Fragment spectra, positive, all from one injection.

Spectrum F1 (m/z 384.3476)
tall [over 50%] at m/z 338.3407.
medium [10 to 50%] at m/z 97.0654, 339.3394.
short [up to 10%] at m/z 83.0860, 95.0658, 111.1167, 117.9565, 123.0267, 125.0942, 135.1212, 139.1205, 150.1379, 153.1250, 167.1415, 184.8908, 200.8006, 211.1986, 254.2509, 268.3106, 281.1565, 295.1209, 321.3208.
Composition C23H46NO3+; not identified further. Observed at 7.6 min.
Fragment ions: m/z 338.3407 C22H44NO+ (CH2O2 lost) | m/z 111.1167 C8H15+ | m/z 97.0654 C6H9O+ | m/z 83.0860 C6H11+

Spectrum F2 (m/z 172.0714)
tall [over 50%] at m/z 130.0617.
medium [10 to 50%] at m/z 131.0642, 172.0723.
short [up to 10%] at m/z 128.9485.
Likely formula C6H9N3O3 ([M+H]+, ion C6H10N3O3+). Observed at 7.7 min.
Fragment ions: m/z 172.0723 precursor | m/z 130.0617 C4H8N3O2+ (C2H2O lost)

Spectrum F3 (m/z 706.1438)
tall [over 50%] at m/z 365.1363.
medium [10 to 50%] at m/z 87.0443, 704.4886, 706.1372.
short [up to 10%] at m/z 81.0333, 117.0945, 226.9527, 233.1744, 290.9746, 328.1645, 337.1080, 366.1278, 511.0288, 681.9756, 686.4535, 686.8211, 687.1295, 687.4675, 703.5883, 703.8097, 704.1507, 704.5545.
Formula only (level 4): C27H30F2N3O15P, [M+H]+. Observed at 10.4 min.
Fragment ions: m/z 706.1372 precursor | m/z 233.1744 C12H25O4+ | m/z 87.0443 C4H7O2+ | m/z 81.0333 C5H5O+

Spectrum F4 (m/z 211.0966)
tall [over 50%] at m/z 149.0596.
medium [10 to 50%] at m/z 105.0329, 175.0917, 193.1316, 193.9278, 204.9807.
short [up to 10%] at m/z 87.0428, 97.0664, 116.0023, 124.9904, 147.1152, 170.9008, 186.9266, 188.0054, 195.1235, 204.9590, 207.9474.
Likely formula C11H14O4 ([M+H]+, ion C11H15O4+). Observed at 11.5 min.
Candidates for C11H14O4 [M+H]+, with the chance of each: 44% 2-(2-Hydroxyethoxy)ethyl benzoate, O=C(OCCOCCO)c1ccccc1 | 3% 2-(methoxymethoxy)ethyl benzoate, COCOCCOC(=O)c1ccccc1 | 53% not listed
Fragment ions: m/z 149.0596 C9H9O2+ (C2H6O2 lost) | m/z 105.0329 C7H5O+ (C4H10O3 lost)

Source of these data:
Mass spectrometer: maXis
Study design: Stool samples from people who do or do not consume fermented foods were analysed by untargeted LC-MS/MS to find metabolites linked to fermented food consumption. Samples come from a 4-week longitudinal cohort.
Sample: run type: blank
Data set: Danone fermentation study
Tags: fecal, fermentation, fermented foods
